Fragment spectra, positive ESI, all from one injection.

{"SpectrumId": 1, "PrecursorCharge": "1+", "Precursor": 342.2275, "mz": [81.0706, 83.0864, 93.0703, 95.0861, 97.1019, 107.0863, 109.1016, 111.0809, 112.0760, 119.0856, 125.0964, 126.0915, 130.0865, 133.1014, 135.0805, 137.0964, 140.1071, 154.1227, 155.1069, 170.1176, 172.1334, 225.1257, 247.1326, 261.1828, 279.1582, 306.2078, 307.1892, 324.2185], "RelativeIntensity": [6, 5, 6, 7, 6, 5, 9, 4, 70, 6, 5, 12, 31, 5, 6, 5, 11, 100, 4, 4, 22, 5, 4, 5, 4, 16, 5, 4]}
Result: C18H32NO5+; most likely C18H31NO5 as [M+H]+. No structure assigned. Retention 7.6 min.
Assigned peaks: 324.2185: C18H30NO4+ (H2O lost); 306.2078: C18H28NO3+ (2 H2O lost); 247.1326: C15H19O3+ (C3H13NO2 lost); 172.1334: C9H18NO2+; 170.1176: C9H16NO2+; 154.1227: C9H16NO+; 140.1071: C8H14NO+; 137.0964: C9H13O+; 135.0805: C9H11O+; 133.1014: C10H13+; 130.0865: C6H12NO2+; 126.0915: C7H12NO+; 125.0964: C8H13O+; 119.0856: C9H11+; 112.0760: C6H10NO+; 109.1016: C8H13+; 107.0863: C8H11+; 97.1019: C7H13+; 95.0861: C7H11+; 93.0703: C7H9+; 83.0864: C6H11+; 81.0706: C6H9+
Chance of each structure for C18H31NO5 [M+H]+: CC1CC(CCCCNCCC(O)CC2CC(C)C(=O)O2)OC1=O (in silico) (4%); COC1CCC(C(=O)NC2CCC(CCC(=O)O)CC2)C(OC)C1 (4%); CC1CC(CCCCNCCCCC2CC(CO)C(=O)O2)OC1=O (in silico) (4%); CC1CC(CCCCNCCCC(O)C2CC(C)C(=O)O2)OC1=O (in silico) (3%); something else (85%)

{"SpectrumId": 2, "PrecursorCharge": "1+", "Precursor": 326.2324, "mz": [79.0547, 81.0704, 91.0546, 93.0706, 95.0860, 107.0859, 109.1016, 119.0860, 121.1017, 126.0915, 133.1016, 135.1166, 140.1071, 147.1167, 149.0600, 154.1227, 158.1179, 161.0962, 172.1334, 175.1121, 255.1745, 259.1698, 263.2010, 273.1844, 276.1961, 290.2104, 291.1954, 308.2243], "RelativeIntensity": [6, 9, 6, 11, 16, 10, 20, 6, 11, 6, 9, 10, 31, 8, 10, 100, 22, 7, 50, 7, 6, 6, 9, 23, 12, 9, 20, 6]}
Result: C18H32NO4+; most likely C18H31NO4 as [M+H]+. No structure assigned. Retention 8.0 min.
Assigned peaks: 291.1954: C18H27O3+ (H2O + NH3 lost); 276.1961: C17H26NO2+ (CH6O2 lost); 263.2010: C17H27O2+ (CH5NO2 lost); 259.1698: C17H23O2+ (CH9NO2 lost); 255.1745: C18H23O+ (H9NO3 lost); 175.1121: C12H15O+; 172.1334: C9H18NO2+; 161.0962: C11H13O+; 158.1179: C8H16NO2+; 154.1227: C9H16NO+; 149.0600: C9H9O2+; 147.1167: C11H15+; 140.1071: C8H14NO+; 135.1166: C10H15+; 133.1016: C10H13+; 126.0915: C7H12NO+; 121.1017: C9H13+; 119.0860: C9H11+; 109.1016: C8H13+; 107.0859: C8H11+; 95.0860: C7H11+; 93.0706: C7H9+; 91.0546: C7H7+; 81.0704: C6H9+; 79.0547: C6H7+

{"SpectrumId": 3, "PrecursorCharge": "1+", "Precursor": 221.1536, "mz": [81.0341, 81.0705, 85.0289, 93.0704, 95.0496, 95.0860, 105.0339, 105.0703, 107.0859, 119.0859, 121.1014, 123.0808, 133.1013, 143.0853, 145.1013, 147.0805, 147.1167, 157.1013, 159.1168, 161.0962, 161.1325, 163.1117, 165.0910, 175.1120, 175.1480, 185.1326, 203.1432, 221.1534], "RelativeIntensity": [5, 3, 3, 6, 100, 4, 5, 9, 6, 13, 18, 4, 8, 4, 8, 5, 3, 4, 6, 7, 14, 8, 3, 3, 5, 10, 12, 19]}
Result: Ion formula C14H21O2+; adduct and structure open. Retention 7.5 min.
Assigned peaks: 221.1534: C14H21O2+ (precursor); 203.1432: C14H19O+ (H2O lost); 185.1326: C14H17+ (2 H2O lost); 175.1480: C13H19+ (CH2O2 lost); 163.1117: C11H15O+ (C3H6O lost); 161.1325: C12H17+ (C2H4O2 lost); 161.0962: C11H13O+ (C3H8O lost); 159.1168: C12H15+ (C2H6O2 lost); 147.0805: C10H11O+ (C4H10O lost); 145.1013: C11H13+ (C3H8O2 lost); 143.0853: C11H11+ (C3H10O2 lost); 133.1013: C10H13+ (C4H8O2 lost); 121.1014: C9H13+; 119.0859: C9H11+; 107.0859: C8H11+; 105.0703: C8H9+; 105.0339: C7H5O+; 95.0496: C6H7O+; 93.0704: C7H9+; 81.0341: C5H5O+

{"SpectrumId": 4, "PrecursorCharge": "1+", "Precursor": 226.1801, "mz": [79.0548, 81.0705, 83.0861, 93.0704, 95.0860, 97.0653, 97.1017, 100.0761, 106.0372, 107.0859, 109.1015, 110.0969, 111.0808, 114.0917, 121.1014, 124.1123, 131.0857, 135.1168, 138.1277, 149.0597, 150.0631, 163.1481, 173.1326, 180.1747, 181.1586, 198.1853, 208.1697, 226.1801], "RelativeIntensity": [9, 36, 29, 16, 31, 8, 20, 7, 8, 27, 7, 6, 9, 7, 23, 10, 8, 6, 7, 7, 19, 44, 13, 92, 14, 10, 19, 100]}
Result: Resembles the [M+H-H2O]+ spectrum of Brassylic acid (O=C(O)CCCCCCCCCCCC(=O)O, m/z 227.1642); the precursor differs by +HN -O. That gives C13H24NO2+. Suggests O replaced by NH (such as acid to amide). The link is tentative. Retention 7.6 min.
Assigned peaks: 226.1801: C13H24NO2+ (precursor); 208.1697: C13H22NO+ (H2O lost); 181.1586: C12H21O+ (CH3NO lost); 180.1747: C12H22N+ (CH2O2 lost); 173.1326: C13H17+ (2 H2O + NH3 lost); 163.1481: C12H19+ (CH5NO2 lost); 138.1277: C9H16N+ (C4H8O2 lost); 135.1168: C10H15+ (C3H9NO2 lost); 131.0857: C10H11+ (C3H13NO2 lost); 124.1123: C8H14N+; 121.1014: C9H13+; 114.0917: C6H12NO+; 111.0808: C7H11O+; 110.0969: C7H12N+; 109.1015: C8H13+; 107.0859: C8H11+; 100.0761: C5H10NO+; 97.1017: C7H13+; 97.0653: C6H9O+; 95.0860: C7H11+; 93.0704: C7H9+; 83.0861: C6H11+; 81.0705: C6H9+; 79.0548: C6H7+

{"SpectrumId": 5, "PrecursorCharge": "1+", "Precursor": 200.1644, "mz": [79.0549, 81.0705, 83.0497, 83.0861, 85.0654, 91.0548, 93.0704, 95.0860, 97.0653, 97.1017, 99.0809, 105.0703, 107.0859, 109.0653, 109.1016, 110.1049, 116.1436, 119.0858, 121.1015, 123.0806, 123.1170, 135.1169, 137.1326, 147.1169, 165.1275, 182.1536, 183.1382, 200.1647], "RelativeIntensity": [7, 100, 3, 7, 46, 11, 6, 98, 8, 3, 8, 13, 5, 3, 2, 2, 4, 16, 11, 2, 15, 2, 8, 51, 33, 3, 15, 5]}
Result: Ion formula C11H22NO2+; adduct and structure open. Retention 7.6 min.
Assigned peaks: 200.1647: C11H22NO2+ (precursor); 183.1382: C11H19O2+ (NH3 lost); 165.1275: C11H17O+ (H2O + NH3 lost); 147.1169: C11H15+ (2 H2O + NH3 lost); 137.1326: C10H17+ (CH5NO2 lost); 123.1170: C9H15+ (C2H7NO2 lost); 121.1015: C9H13+ (C2H9NO2 lost); 119.0858: C9H11+ (C2H11NO2 lost); 107.0859: C8H11+ (C3H11NO2 lost); 105.0703: C8H9+ (C3H13NO2 lost); 99.0809: C6H11O+; 97.0653: C6H9O+; 95.0860: C7H11+; 93.0704: C7H9+; 91.0548: C7H7+; 85.0654: C5H9O+; 83.0861: C6H11+; 81.0705: C6H9+; 79.0549: C6H7+

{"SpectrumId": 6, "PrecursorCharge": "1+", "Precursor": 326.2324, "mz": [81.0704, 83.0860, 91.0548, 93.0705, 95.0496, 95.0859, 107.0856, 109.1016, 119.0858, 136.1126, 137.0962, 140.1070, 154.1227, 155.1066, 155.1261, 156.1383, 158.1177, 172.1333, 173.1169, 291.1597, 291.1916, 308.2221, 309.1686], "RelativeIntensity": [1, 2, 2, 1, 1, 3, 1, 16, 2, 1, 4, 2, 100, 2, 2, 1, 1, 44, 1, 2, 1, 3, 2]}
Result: C18H32NO4+; most likely C18H31NO4 as [M+H]+. No structure assigned. Retention 7.6 min.
Assigned peaks: 172.1333: C9H18NO2+; 154.1227: C9H16NO+; 137.0962: C9H13O+; 109.1016: C8H13+

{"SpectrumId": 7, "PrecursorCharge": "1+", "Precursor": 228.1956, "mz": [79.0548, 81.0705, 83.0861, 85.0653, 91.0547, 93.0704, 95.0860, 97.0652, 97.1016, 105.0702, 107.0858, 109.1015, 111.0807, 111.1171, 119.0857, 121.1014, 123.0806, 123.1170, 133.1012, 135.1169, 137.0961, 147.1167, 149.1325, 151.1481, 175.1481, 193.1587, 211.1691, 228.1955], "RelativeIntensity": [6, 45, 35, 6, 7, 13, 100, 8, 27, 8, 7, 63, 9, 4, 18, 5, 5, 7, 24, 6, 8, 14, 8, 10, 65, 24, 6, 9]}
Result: Ion formula C13H26NO2+; adduct and structure open. Retention 8.0 min.
Assigned peaks: 228.1955: C13H26NO2+ (precursor); 211.1691: C13H23O2+ (NH3 lost); 193.1587: C13H21O+ (H2O + NH3 lost); 175.1481: C13H19+ (2 H2O + NH3 lost); 151.1481: C11H19+ (C2H7NO2 lost); 149.1325: C11H17+ (C2H9NO2 lost); 147.1167: C11H15+ (C2H11NO2 lost); 135.1169: C10H15+ (C3H11NO2 lost); 133.1012: C10H13+ (C3H13NO2 lost); 123.1170: C9H15+; 123.0806: C8H11O+; 121.1014: C9H13+; 119.0857: C9H11+; 111.1171: C8H15+; 111.0807: C7H11O+; 109.1015: C8H13+; 107.0858: C8H11+; 105.0702: C8H9+; 97.1016: C7H13+; 97.0652: C6H9O+; 95.0860: C7H11+; 93.0704: C7H9+; 91.0547: C7H7+; 85.0653: C5H9O+; 83.0861: C6H11+; 81.0705: C6H9+; 79.0548: C6H7+

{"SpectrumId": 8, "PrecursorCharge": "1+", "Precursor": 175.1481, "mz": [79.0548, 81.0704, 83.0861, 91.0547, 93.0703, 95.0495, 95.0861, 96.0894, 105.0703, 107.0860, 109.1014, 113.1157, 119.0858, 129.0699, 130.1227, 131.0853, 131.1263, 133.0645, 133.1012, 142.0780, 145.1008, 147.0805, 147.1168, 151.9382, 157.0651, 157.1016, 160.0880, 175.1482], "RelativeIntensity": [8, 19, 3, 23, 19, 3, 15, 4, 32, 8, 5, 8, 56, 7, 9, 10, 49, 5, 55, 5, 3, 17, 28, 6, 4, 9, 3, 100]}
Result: Ion formula C13H19+; adduct and structure open. Possibly formed in the source. Retention 8.0 min.
Assigned peaks: 175.1482: C13H19+ (precursor); 147.1168: C11H15+ (C2H4 lost); 145.1008: C11H13+ (C2H6 lost); 133.1012: C10H13+ (C3H6 lost); 131.0853: C10H11+ (C3H8 lost); 119.0858: C9H11+ (C4H8 lost); 109.1014: C8H13+ (C5H6 lost); 107.0860: C8H11+ (C5H8 lost); 105.0703: C8H9+ (C5H10 lost); 95.0861: C7H11+ (C6H8 lost); 93.0703: C7H9+ (C6H10 lost); 91.0547: C7H7+ (C6H12 lost); 83.0861: C6H11+ (C7H8 lost); 81.0704: C6H9+ (C7H10 lost); 79.0548: C6H7+ (C7H12 lost)

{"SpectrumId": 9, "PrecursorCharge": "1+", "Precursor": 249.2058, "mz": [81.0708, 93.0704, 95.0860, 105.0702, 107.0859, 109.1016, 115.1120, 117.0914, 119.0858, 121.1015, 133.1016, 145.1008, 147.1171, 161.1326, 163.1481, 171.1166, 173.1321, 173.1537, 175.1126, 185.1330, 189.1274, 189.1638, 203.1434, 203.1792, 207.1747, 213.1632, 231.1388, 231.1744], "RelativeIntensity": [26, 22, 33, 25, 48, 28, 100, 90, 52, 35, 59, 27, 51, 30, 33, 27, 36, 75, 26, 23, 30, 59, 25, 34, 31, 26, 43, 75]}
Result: C13H29O4+; most likely C13H28O4 as [M+H]+. No structure assigned. Retention 8.0 min.
Assigned peaks: 173.1537: C10H21O2+ (C3H8O2 lost); 163.1481: C12H19+ (CH10O4 lost); 161.1326: C12H17+ (CH12O4 lost); 147.1171: C11H15+; 133.1016: C10H13+; 121.1015: C9H13+; 119.0858: C9H11+; 117.0914: C6H13O2+; 115.1120: C7H15O+; 109.1016: C8H13+; 107.0859: C8H11+; 105.0702: C8H9+; 95.0860: C7H11+; 93.0704: C7H9+; 81.0708: C6H9+

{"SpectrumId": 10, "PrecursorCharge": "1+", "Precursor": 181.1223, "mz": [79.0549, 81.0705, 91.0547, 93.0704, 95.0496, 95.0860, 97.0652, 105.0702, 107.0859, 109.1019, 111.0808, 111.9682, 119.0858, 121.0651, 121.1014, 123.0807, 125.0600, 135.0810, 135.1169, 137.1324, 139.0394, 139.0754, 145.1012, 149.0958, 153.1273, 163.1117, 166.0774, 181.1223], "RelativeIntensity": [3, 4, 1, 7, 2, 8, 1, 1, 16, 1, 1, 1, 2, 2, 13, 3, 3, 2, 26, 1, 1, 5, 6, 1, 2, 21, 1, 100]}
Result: [M+H]+ of Dihydroactinidiolide (C11H16O2); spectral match. C1CC(C)(C)C2=CC(=O)OC2(C)C1. Retention 7.6 min.
Assigned peaks: 181.1223: C11H17O2+ (precursor); 163.1117: C11H15O+ (H2O lost); 153.1273: C10H17O+ (CO lost); 145.1012: C11H13+ (2 H2O lost); 139.0754: C8H11O2+ (C3H6 lost); 137.1324: C10H17+ (CO2 lost); 135.1169: C10H15+ (CH2O2 lost); 125.0600: C7H9O2+ (C4H8 lost); 123.0807: C8H11O+ (C3H6O lost); 121.1014: C9H13+ (C2H4O2 lost); 121.0651: C8H9O+ (C3H8O lost); 119.0858: C9H11+ (C2H6O2 lost); 109.1019: C8H13+ (C3H4O2 lost); 107.0859: C8H11+ (C3H6O2 lost); 105.0702: C8H9+ (C3H8O2 lost); 97.0652: C6H9O+ (C5H8O lost); 95.0860: C7H11+ (C4H6O2 lost); 93.0704: C7H9+ (C4H8O2 lost); 91.0547: C7H7+ (C4H10O2 lost); 81.0705: C6H9+; 79.0549: C6H7+

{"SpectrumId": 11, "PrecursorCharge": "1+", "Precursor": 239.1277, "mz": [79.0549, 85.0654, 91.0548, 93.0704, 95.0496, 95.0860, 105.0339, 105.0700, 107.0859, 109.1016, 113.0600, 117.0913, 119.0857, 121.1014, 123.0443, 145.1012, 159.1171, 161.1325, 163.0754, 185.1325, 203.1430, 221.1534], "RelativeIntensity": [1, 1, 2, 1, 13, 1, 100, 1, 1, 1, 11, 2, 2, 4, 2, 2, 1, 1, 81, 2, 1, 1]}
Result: C13H19O4+; most likely C13H18O4 as [M+H]+. No structure assigned. Retention 7.5 min.
Assigned peaks: 163.0754: C10H11O2+ (C3H8O2 lost); 113.0600: C6H9O2+; 105.0339: C7H5O+; 95.0496: C6H7O+

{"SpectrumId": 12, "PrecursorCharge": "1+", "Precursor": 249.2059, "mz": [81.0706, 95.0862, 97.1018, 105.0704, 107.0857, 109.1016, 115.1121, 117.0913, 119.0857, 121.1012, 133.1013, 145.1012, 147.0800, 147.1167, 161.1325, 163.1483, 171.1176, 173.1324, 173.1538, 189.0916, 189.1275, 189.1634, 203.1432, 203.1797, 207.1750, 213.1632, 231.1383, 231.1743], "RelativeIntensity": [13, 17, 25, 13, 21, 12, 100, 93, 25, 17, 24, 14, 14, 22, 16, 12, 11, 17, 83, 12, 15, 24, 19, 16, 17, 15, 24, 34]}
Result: C13H29O4+; most likely C13H28O4 as [M+H]+. No structure assigned. Retention 7.9 min.
Assigned peaks: 173.1538: C10H21O2+ (C3H8O2 lost); 163.1483: C12H19+ (CH10O4 lost); 161.1325: C12H17+ (CH12O4 lost); 147.1167: C11H15+; 133.1013: C10H13+; 121.1012: C9H13+; 119.0857: C9H11+; 117.0913: C6H13O2+; 115.1121: C7H15O+; 109.1016: C8H13+; 107.0857: C8H11+; 105.0704: C8H9+; 97.1018: C7H13+; 95.0862: C7H11+; 81.0706: C6H9+

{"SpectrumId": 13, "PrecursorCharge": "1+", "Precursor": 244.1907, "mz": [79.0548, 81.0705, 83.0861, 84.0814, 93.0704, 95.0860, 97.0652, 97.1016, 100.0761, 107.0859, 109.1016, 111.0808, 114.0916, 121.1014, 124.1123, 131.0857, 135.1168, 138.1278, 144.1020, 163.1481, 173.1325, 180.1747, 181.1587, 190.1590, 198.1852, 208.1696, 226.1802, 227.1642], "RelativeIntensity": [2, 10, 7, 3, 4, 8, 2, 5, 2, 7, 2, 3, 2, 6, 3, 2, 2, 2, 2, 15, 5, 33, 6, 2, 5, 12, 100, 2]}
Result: C13H26NO3+; most likely C13H25NO3 as [M+H]+. No structure assigned. Retention 7.5 min.
Assigned peaks: 226.1802: C13H24NO2+ (H2O lost); 208.1696: C13H22NO+ (2 H2O lost); 198.1852: C12H24NO+ (CH2O2 lost); 181.1587: C12H21O+ (CH5NO2 lost); 180.1747: C12H22N+ (CH2O2 + H2O lost); 173.1325: C13H17+ (H9NO3 lost); 163.1481: C12H19+ (CH7NO3 lost); 121.1014: C9H13+; 107.0859: C8H11+; 97.1016: C7H13+; 95.0860: C7H11+; 93.0704: C7H9+; 83.0861: C6H11+; 81.0705: C6H9+
Chance of each structure for C13H25NO3 [M+H]+: 13-amino-13-oxotridecanoic acid, NC(=O)CCCCCCCCCCCC(=O)O (in silico) (21%); something else (79%)

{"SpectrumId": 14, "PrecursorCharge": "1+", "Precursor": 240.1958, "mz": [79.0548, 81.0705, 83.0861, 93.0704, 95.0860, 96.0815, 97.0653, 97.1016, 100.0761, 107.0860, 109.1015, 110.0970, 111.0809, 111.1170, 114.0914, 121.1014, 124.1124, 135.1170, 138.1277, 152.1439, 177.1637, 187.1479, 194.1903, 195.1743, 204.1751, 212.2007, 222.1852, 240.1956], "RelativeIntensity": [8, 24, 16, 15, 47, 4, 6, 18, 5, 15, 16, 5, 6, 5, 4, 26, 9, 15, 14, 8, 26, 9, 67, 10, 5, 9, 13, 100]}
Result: Ion formula C14H26NO2+; adduct and structure open. Retention 8.0 min.
Assigned peaks: 240.1956: C14H26NO2+ (precursor); 222.1852: C14H24NO+ (H2O lost); 212.2007: C13H26NO+ (CO lost); 204.1751: C14H22N+ (2 H2O lost); 195.1743: C13H23O+ (CH3NO lost); 194.1903: C13H24N+ (CH2O2 lost); 187.1479: C14H19+ (2 H2O + NH3 lost); 177.1637: C13H21+ (CH5NO2 lost); 152.1439: C10H18N+ (C4H8O2 lost); 138.1277: C9H16N+; 135.1170: C10H15+; 124.1124: C8H14N+; 121.1014: C9H13+; 114.0914: C6H12NO+; 111.1170: C8H15+; 111.0809: C7H11O+; 110.0970: C7H12N+; 109.1015: C8H13+; 107.0860: C8H11+; 100.0761: C5H10NO+; 97.1016: C7H13+; 97.0653: C6H9O+; 96.0815: C6H10N+; 95.0860: C7H11+; 93.0704: C7H9+; 83.0861: C6H11+; 81.0705: C6H9+; 79.0548: C6H7+

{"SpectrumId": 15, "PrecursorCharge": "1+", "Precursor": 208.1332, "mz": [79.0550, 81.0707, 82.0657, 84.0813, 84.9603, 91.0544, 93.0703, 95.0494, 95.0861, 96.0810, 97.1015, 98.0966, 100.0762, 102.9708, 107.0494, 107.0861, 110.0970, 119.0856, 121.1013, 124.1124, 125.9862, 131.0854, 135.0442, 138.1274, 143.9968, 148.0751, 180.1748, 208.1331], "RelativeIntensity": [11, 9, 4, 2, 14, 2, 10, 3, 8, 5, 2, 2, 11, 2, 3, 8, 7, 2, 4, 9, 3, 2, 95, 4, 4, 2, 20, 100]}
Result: Ion formula C12H18NO2+; adduct and structure open. Class: Benzene and substituted derivatives. Retention 7.5 min.
Assigned peaks: 208.1331: C12H18NO2+ (precursor); 138.1274: C9H16N+ (C3H2O2 lost); 135.0442: C8H7O2+ (C4H11N lost); 124.1124: C8H14N+ (C4H4O2 lost); 121.1013: C9H13+ (C3H5NO2 lost); 110.0970: C7H12N+ (C5H6O2 lost); 107.0861: C8H11+; 100.0762: C5H10NO+; 96.0810: C6H10N+; 95.0861: C7H11+; 93.0703: C7H9+; 82.0657: C5H8N+; 81.0707: C6H9+; 79.0550: C6H7+

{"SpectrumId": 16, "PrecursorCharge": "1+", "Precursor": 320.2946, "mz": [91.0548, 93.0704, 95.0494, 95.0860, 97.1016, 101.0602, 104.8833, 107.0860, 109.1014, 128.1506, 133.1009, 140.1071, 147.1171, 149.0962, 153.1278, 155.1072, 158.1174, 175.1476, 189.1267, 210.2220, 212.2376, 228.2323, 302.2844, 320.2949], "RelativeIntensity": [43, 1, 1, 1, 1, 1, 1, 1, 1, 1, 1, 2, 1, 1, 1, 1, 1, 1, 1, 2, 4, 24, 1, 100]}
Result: Ion formula C21H38NO+; adduct and structure open. Retention 7.9 min.
Assigned peaks: 320.2949: C21H38NO+ (precursor); 228.2323: C14H30NO+ (C7H8 lost); 212.2376: C14H30N+; 140.1071: C8H14NO+; 91.0548: C7H7+
Chance of each structure for C21H38NO [M]+: benzyl-(2-hydroxydodecyl)-dimethylazanium, CCCCCCCCCCC(O)C[N+](C)(C)Cc1ccccc1 (18%); benzyl-(12-hydroxydodecyl)-dimethylazanium, C[N+](C)(CCCCCCCCCCCCO)Cc1ccccc1 (12%); benzyl-(11-hydroxydodecyl)-dimethylazanium, CC(O)CCCCCCCCCC[N+](C)(C)Cc1ccccc1 (5%); something else (65%)

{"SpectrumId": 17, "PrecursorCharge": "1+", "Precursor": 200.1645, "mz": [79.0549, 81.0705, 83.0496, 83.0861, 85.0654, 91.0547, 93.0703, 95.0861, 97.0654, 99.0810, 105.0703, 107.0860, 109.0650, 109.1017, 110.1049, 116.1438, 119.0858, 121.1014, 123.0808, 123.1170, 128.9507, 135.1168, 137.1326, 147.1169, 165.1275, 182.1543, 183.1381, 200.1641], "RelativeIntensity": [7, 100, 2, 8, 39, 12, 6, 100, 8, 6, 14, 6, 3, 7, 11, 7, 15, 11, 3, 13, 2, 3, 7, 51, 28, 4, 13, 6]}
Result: Ion formula C11H22NO2+; adduct and structure open. Retention 7.7 min.
Assigned peaks: 200.1641: C11H22NO2+ (precursor); 183.1381: C11H19O2+ (NH3 lost); 165.1275: C11H17O+ (H2O + NH3 lost); 147.1169: C11H15+ (2 H2O + NH3 lost); 137.1326: C10H17+ (CH5NO2 lost); 123.1170: C9H15+ (C2H7NO2 lost); 121.1014: C9H13+ (C2H9NO2 lost); 119.0858: C9H11+ (C2H11NO2 lost); 116.1438: C7H18N+ (C4H4O2 lost); 109.1017: C8H13+ (C3H9NO2 lost); 107.0860: C8H11+ (C3H11NO2 lost); 105.0703: C8H9+ (C3H13NO2 lost); 99.0810: C6H11O+; 97.0654: C6H9O+; 95.0861: C7H11+; 93.0703: C7H9+; 91.0547: C7H7+; 85.0654: C5H9O+; 83.0861: C6H11+; 81.0705: C6H9+; 79.0549: C6H7+

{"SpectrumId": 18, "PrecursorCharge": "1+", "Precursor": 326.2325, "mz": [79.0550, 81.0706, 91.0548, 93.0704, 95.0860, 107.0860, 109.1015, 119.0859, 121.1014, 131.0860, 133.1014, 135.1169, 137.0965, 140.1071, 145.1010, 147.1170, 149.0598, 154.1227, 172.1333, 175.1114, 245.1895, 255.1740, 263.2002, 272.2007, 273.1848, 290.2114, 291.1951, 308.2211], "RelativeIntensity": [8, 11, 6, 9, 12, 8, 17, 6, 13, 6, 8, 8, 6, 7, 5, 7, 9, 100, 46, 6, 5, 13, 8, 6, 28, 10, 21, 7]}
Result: C18H32NO4+; most likely C18H31NO4 as [M+H]+. No structure assigned. Retention 7.9 min.
Assigned peaks: 290.2114: C18H28NO2+ (2 H2O lost); 273.1848: C18H25O2+ (2 H2O + NH3 lost); 272.2007: C18H26NO+ (3 H2O lost); 175.1114: C12H15O+; 172.1333: C9H18NO2+; 154.1227: C9H16NO+; 149.0598: C9H9O2+; 147.1170: C11H15+; 145.1010: C11H13+; 140.1071: C8H14NO+; 137.0965: C9H13O+; 135.1169: C10H15+; 133.1014: C10H13+; 131.0860: C10H11+; 121.1014: C9H13+; 119.0859: C9H11+; 109.1015: C8H13+; 107.0860: C8H11+; 95.0860: C7H11+; 93.0704: C7H9+; 91.0548: C7H7+; 81.0706: C6H9+; 79.0550: C6H7+

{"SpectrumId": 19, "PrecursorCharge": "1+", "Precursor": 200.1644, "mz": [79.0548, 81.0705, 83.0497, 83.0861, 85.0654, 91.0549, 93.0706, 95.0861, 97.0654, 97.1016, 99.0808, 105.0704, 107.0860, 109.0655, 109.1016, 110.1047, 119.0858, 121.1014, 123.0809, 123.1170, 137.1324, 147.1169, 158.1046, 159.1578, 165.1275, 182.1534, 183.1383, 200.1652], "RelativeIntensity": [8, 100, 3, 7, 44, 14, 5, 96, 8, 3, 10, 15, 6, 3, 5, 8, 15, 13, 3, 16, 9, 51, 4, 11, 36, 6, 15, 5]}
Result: Ion formula C11H22NO2+; adduct and structure open. Retention 7.9 min.
Assigned peaks: 200.1652: C11H22NO2+ (precursor); 183.1383: C11H19O2+ (NH3 lost); 165.1275: C11H17O+ (H2O + NH3 lost); 147.1169: C11H15+ (2 H2O + NH3 lost); 137.1324: C10H17+ (CH5NO2 lost); 123.1170: C9H15+ (C2H7NO2 lost); 121.1014: C9H13+ (C2H9NO2 lost); 119.0858: C9H11+ (C2H11NO2 lost); 109.1016: C8H13+ (C3H9NO2 lost); 107.0860: C8H11+ (C3H11NO2 lost); 105.0704: C8H9+ (C3H13NO2 lost); 99.0808: C6H11O+; 97.0654: C6H9O+; 95.0861: C7H11+; 93.0706: C7H9+; 91.0549: C7H7+; 85.0654: C5H9O+; 83.0861: C6H11+; 81.0705: C6H9+; 79.0548: C6H7+

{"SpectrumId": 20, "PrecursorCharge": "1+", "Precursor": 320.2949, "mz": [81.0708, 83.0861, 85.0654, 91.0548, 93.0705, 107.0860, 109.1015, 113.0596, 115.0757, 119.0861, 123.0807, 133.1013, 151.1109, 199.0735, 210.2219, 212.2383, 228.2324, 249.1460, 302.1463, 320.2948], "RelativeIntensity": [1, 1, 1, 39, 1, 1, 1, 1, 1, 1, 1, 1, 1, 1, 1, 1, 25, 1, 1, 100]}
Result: Ion formula C21H38NO+; adduct and structure open. Retention 7.5 min.
Assigned peaks: 320.2948: C21H38NO+ (precursor); 228.2324: C14H30NO+ (C7H8 lost); 91.0548: C7H7+
Chance of each structure for C21H38NO [M]+: benzyl-(2-hydroxydodecyl)-dimethylazanium, CCCCCCCCCCC(O)C[N+](C)(C)Cc1ccccc1 (18%); benzyl-(12-hydroxydodecyl)-dimethylazanium, C[N+](C)(CCCCCCCCCCCCO)Cc1ccccc1 (12%); benzyl-(11-hydroxydodecyl)-dimethylazanium, CC(O)CCCCCCCCCC[N+](C)(C)Cc1ccccc1 (5%); something else (65%)

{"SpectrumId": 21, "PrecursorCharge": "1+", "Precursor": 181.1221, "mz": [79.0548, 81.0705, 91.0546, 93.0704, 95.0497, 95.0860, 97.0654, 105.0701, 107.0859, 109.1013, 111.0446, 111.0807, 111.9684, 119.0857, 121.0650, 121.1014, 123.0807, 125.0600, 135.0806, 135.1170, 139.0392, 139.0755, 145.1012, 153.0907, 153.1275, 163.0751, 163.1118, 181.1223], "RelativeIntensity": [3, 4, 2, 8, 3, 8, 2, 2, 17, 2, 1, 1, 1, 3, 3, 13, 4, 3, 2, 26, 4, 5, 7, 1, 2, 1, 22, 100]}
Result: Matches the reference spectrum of Dihydroactinidiolide. Formula C11H16O2, ion [M+H]+, structure CC1(C)CCCC2(C)OC(=O)C=C12. Retention 7.8 min.
Assigned peaks: 181.1223: C11H17O2+ (precursor); 163.1118: C11H15O+ (H2O lost); 153.1275: C10H17O+ (CO lost); 145.1012: C11H13+ (2 H2O lost); 139.0755: C8H11O2+ (C3H6 lost); 135.1170: C10H15+ (CH2O2 lost); 125.0600: C7H9O2+ (C4H8 lost); 123.0807: C8H11O+ (C3H6O lost); 121.1014: C9H13+ (C2H4O2 lost); 121.0650: C8H9O+ (C3H8O lost); 119.0857: C9H11+ (C2H6O2 lost); 111.0446: C6H7O2+ (C5H10 lost); 109.1013: C8H13+ (C3H4O2 lost); 107.0859: C8H11+ (C3H6O2 lost); 105.0701: C8H9+ (C3H8O2 lost); 97.0654: C6H9O+ (C5H8O lost); 95.0860: C7H11+ (C4H6O2 lost); 93.0704: C7H9+ (C4H8O2 lost); 91.0546: C7H7+ (C4H10O2 lost); 81.0705: C6H9+; 79.0548: C6H7+

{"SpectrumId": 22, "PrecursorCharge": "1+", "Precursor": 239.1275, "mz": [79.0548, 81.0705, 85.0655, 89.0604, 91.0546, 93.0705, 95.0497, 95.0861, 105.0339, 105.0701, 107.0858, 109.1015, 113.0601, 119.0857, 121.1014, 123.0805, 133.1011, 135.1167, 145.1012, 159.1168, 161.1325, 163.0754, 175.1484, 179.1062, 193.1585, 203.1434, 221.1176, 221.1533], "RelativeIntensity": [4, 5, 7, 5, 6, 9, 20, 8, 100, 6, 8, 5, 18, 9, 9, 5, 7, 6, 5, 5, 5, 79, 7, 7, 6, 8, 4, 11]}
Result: C13H19O4+; most likely C13H18O4 as [M+H]+. No structure assigned. Retention 7.8 min.
Assigned peaks: 221.1176: C13H17O3+ (H2O lost); 179.1062: C11H15O2+ (C2H4O2 lost); 163.0754: C10H11O2+ (C3H8O2 lost); 161.1325: C12H17+ (CH2O4 lost); 159.1168: C12H15+ (CH4O4 lost); 145.1012: C11H13+ (C2H6O4 lost); 135.1167: C10H15+; 133.1011: C10H13+; 123.0805: C8H11O+; 121.1014: C9H13+; 119.0857: C9H11+; 113.0601: C6H9O2+; 109.1015: C8H13+; 107.0858: C8H11+; 105.0701: C8H9+; 105.0339: C7H5O+; 95.0861: C7H11+; 95.0497: C6H7O+; 93.0705: C7H9+; 91.0546: C7H7+; 89.0604: C4H9O2+; 85.0655: C5H9O+; 81.0705: C6H9+; 79.0548: C6H7+

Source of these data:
Source given for the study: environmental samples
MS platform: Q Exactive
Preparation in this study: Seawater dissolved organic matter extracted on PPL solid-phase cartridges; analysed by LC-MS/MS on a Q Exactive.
Run details: setting: coastal survey (MBHUI); material: seawater dissolved organic matter (PPL extract); extract: PPL solid phase extraction
Project: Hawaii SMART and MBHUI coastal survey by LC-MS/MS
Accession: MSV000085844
